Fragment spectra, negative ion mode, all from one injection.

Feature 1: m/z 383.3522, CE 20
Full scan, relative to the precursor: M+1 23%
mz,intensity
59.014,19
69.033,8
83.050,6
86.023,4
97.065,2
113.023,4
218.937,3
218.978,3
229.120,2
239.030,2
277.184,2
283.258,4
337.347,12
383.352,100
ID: The ion is C24H47O3-. (p = 0.96). RT = 4.9 min.
Peak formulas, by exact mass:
  59.014: C2H3O2-
  83.050: C5H7O-
  337.347: C23H45O- loss of CH2O2
  383.352: C24H47O3- (precursor)

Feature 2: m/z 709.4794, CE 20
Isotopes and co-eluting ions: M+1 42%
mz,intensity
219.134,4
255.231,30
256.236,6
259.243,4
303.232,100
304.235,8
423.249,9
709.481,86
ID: Likely formula C40H71O8P ([M-H]-, ion C40H70O8P-). (p = 0.97). RT = 6.7 min.
Peak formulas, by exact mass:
  255.231: C16H31O2-
  259.243: C19H31-
  303.232: C20H31O2-
  423.249: C20H40O7P-
  709.481: C40H70O8P- (precursor)
Chance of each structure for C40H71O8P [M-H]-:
  0.16 CCCCCC=CCC=CCC=CCC=CCCCC(=O)OC(COC(=O)CCCCCCCCCCCCCCC)COP(=O)(O)OC (in silico)
  0.11 CCC=CCC=CCC=CCCCCCCCC(=O)OC(COC(=O)CCCCCCCC=CCCCCCCCC)COP(=O)(O)OC
  0.04 CCCCCC=CCC=CCC=CCC=CCCCC(=O)OC(COC(=O)CCCCCCCCCCCCCCC)COP(=O)(O)CO
  0.04 CCCCC=CCCCCCCCC(=O)OCC(COP(=O)(O)OC)OC(=O)CCCCCCCCC=CCC=CCC=CCCCCC
  0.04 CCC=CCC=CCC=CCC=CCCCCCCC(=O)OC(COC(=O)CCCCCCCCCCCCCC)COP(=O)(O)OCC
  0.61 none of these

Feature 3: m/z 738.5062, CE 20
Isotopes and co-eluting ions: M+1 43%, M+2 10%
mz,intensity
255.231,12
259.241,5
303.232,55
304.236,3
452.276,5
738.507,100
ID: Likely formula C41H74NO8P ([M-H]-, ion C41H73NO8P-). (p = 0.96). RT = 8.0 min.
Peak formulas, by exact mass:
  255.231: C16H31O2-
  303.232: C20H31O2-
  452.276: C21H43NO7P-
  738.507: C41H73NO8P- (precursor)

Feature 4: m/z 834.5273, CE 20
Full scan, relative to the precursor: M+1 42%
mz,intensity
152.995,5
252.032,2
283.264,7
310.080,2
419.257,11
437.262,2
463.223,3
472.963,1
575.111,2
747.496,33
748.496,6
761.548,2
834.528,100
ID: Lipid: PS 40:6 (C46H78NO10P, [M-H]-). RT = 7.7 min.
Peak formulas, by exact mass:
  152.995: C3H6O5P-
  283.264: C18H35O2-
  463.223: C25H36O6P-
  747.496: C43H72O8P- loss of C3H5NO2
  834.528: C46H77NO10P- (precursor)

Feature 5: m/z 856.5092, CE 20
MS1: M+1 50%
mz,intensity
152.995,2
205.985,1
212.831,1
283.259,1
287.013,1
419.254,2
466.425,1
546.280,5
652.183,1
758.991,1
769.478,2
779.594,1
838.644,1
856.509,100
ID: [M+Na-2H]- of PS 40:6, C46H78NO10P. This ion alone may not settle the call. (p = 0.93). RT = 7.3 min.
Peak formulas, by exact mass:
  205.985: C5H5NO6P-
  546.280: C24H46NNaO9P-
  856.509: C46H76NNaO10P- (precursor)

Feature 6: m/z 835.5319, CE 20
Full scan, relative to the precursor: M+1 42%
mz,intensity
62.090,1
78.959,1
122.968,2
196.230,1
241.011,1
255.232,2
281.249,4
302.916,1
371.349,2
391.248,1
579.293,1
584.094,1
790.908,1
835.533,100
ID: [M-H]- of PI 16:0_18:1, C43H81O13P (rule-based lipid annotation). RT = 6.9 min.
Peak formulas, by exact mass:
  78.959: O3P-
  241.011: C6H10O8P-
  255.232: C16H31O2-
  281.249: C18H33O2-
  391.248: C23H35O5-
  579.293: C27H48O11P-
  835.533: C43H80O13P- (precursor)

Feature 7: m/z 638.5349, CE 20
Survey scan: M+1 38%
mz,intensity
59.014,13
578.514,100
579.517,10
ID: [M+CH3COO]- of Cer 36:2;O3, C36H69NO4. (p = 0.91). RT = 5.0 min.
Peak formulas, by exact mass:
  59.014: C2H3O2-
  578.514: C36H68NO4- loss of C2H4O2

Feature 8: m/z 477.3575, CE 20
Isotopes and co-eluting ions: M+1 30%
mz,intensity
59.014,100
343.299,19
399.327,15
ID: The ion is C29H49O5-. Class: Steroids and steroid derivatives. (p = 0.99). RT = 4.6 min.
Peak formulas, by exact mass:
  59.014: C2H3O2-
  343.299: C24H39O-
  399.327: C27H43O2- loss of C2H6O3
Chance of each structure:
  0.26 cholestan-6-oxo-3,5-diol (LMST01010126), CC(C)CCCC(C)C1CCC2C3CC(=O)C4(O)CC(O)CCC4(C)C3CCC12C as [M+CH3COO]-
  0.04 CC(=O)OCC(C)CCCC(C)C1CCC2C3CC(O)C4(O)CC(O)CCC4(C)C3CCC12C as [M-H]-
  0.70 none of these

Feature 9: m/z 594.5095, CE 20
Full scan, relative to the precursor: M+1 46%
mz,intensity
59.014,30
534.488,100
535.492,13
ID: The ion is C36H68NO5-. (p = 1.00). RT = 7.4 min.
Peak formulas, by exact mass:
  59.014: C2H3O2-
  534.488: C34H64NO3- loss of C2H4O2

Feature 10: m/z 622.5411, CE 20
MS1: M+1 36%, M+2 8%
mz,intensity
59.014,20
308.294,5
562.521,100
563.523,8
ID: The ion is C38H72NO5-. (p = 0.99). RT = 9.3 min.
Peak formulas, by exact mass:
  59.014: C2H3O2-
  308.294: C20H38NO-
  562.521: C36H68NO3- loss of C2H4O2

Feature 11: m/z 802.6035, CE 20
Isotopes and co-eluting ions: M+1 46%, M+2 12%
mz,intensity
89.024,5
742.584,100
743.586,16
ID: Likely formula C42H81NO9 ([M+CH3COO]-, ion C44H84NO11-). (p = 0.99). RT = 8.8 min.
Peak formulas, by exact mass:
  89.024: C3H5O3-
  742.584: C42H80NO9- loss of C2H4O2

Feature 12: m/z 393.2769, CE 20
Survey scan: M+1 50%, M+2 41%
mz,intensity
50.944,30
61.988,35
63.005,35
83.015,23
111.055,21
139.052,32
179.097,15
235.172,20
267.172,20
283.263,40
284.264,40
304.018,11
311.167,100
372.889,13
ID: No annotation. RT = 4.4 min

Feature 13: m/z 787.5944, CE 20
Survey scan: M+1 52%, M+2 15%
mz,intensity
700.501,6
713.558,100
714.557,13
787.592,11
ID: [M+CH3COO]- of SM 36:2;O2, C41H81N2O6P. (p = 0.90). RT = 7.5 min.
Peak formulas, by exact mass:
  713.558: C40H78N2O6P- loss of C3H6O2
  787.592: C43H84N2O8P- (precursor)

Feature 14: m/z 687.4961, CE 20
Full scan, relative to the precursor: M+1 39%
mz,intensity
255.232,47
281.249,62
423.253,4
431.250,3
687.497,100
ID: The ion is C38H72O8P-. Class: Glycerophospholipids. (p = 1.00). RT = 7.9 min.
Peak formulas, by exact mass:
  255.232: C16H31O2-
  281.249: C18H33O2-
  423.253: C20H40O7P-
  687.497: C38H72O8P- (precursor)

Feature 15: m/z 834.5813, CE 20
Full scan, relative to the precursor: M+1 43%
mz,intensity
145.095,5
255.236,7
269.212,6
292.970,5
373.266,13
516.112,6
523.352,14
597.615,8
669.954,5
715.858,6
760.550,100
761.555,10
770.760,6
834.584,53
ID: Unassigned. RT = 6.0 min

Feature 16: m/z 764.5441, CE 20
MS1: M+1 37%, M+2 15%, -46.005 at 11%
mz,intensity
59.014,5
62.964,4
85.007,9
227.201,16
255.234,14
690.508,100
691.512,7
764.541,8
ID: The ion is C40H79NO10P-. (p = 1.00). RT = 7.3 min.
Peak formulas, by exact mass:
  59.014: C2H3O2-
  227.201: C14H27O2-
  255.234: C16H31O2-
  690.508: C37H73NO8P- loss of C3H6O2
  764.541: C40H79NO10P- (precursor)

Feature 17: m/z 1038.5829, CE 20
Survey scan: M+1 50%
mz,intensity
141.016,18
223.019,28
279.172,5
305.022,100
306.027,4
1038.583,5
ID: No confident match or formula. RT = 9.1 min

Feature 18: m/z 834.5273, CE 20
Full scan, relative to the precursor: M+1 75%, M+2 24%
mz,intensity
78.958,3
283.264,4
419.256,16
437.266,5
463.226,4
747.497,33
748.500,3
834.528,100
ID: Likely formula C46H78NO10P ([M-H]-, ion C46H77NO10P-). (p = 0.96). RT = 7.3 min.
Peak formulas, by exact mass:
  78.958: O3P-
  283.264: C18H35O2-
  419.256: C21H40O6P-
  437.266: C21H42O7P-
  463.226: C25H36O6P-
  747.497: C43H72O8P- loss of C3H5NO2
  834.528: C46H77NO10P- (precursor)

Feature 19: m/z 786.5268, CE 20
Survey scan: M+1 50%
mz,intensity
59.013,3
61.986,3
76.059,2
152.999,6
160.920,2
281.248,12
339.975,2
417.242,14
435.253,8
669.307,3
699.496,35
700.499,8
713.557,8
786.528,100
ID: [M-H]- of PS 18:1_18:1, C42H78NO10P (rule-based lipid annotation). RT = 7.7 min.
Peak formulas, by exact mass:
  59.013: C2H3O2-
  281.248: C18H33O2-
  435.253: C24H38NO4P-•
  699.496: C39H72O8P- loss of C3H5NO2
  786.528: C42H77NO10P- (precursor)

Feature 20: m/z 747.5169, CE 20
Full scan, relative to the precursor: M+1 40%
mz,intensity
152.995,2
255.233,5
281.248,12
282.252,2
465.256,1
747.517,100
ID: PG 16:0_18:1, C40H77O10P, [M-H]-; phosphatidylglycerol (or its isomer BMP) by its class-specific fragments. RT = 7.2 min.
Peak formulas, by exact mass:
  152.995: C3H6O5P-
  255.233: C16H31O2-
  281.248: C18H33O2-
  747.517: C40H76O10P- (precursor)

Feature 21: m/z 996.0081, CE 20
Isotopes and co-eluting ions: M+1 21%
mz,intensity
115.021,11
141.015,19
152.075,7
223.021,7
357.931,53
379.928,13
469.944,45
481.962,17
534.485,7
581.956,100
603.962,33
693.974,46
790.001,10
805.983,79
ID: Unassigned. RT = 6.7 min

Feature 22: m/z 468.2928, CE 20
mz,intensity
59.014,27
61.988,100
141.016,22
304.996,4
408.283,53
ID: No annotation. RT = 5.4 min

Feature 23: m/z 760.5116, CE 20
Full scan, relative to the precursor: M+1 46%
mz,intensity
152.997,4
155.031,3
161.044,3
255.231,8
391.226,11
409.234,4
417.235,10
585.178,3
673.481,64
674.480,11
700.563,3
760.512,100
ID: Likely formula C40H76NO10P ([M-H]-, ion C40H75NO10P-). (p = 0.96). RT = 7.4 min.
Peak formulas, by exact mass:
  161.044: C6H9O5-
  409.234: C19H38O7P-
  673.481: C37H70O8P- loss of C3H5NO2
  760.512: C40H75NO10P- (precursor)

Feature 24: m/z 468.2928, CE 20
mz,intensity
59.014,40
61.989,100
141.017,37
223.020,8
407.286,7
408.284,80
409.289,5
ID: Not annotated. RT = 5.9 min

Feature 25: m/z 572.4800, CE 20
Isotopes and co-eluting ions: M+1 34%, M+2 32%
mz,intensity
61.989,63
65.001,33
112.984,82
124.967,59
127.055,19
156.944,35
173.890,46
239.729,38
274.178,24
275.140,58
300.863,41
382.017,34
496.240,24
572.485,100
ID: No annotation. RT = 8.9 min

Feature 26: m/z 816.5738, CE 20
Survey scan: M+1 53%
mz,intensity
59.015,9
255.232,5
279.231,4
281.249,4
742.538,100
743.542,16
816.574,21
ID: [M+CH3COO]- of PC 34:2, C42H80NO8P. (p = 0.92). RT = 8.0 min.
Peak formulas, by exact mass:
  59.015: C2H3O2-
  255.232: C16H31O2-
  279.231: C18H31O2-
  742.538: C41H77NO8P- loss of C3H6O2
  816.574: C44H83NO10P- (precursor)

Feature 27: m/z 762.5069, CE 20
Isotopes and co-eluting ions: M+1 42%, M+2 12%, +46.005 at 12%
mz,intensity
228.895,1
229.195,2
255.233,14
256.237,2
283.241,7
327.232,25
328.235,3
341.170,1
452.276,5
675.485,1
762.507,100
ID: The ion is C43H73NO8P-. (p = 1.00). RT = 7.6 min.
Peak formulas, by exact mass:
  255.233: C16H31O2-
  283.241: C21H31-
  327.232: C22H31O2-
  452.276: C21H43NO7P-
  762.507: C43H73NO8P- (precursor)

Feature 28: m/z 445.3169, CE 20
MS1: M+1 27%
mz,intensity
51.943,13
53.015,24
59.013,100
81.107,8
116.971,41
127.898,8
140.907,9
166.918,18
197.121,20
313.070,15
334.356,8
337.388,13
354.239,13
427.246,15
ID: Unassigned. RT = 4.5 min

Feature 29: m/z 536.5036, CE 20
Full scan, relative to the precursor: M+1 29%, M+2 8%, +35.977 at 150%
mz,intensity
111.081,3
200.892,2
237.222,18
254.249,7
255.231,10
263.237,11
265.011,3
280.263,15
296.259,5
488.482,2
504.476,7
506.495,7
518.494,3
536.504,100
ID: [M-H]- of C34H67NO3. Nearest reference: Cer 34:1;O2; the fit is partial. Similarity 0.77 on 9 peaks. RT = 8.9 min.
Peak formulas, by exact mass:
  237.222: C16H29O-
  254.249: C16H32NO-
  255.231: C16H31O2-
  263.237: C18H31O-
  280.263: C18H34NO-
  296.259: C18H34NO2-
  488.482: C33H62NO- loss of CH4O2
  504.476: C33H62NO2- loss of CH4O
  506.495: C33H64NO2- loss of CH2O
  536.504: C34H66NO3- (precursor)

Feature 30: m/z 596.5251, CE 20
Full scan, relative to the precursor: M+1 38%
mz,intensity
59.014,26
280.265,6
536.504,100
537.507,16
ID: The ion is C36H70NO5-. (p = 1.00). RT = 8.8 min.
Peak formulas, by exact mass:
  59.014: C2H3O2-
  280.265: C18H34NO-
  536.504: C34H66NO3- loss of C2H4O2

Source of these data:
Species named by the depositors: Mesocricetus auratus
MS platform: Agilent 6545 QTOF
Study design: Untargeted lipidomics of Syrian hamster brain across hibernation stages: torpor, arousal and euthermic control. The study uses iterative MS/MS to annotate brain lipids and re-identify a methylated lysophosphatidic acid that increases in torpor.
Sample: chromatography: Reversed phase; Agilent InfinityLab Poroshell 120 EC-C18 (100 x 3mm,2.7um); material: Brain
Study: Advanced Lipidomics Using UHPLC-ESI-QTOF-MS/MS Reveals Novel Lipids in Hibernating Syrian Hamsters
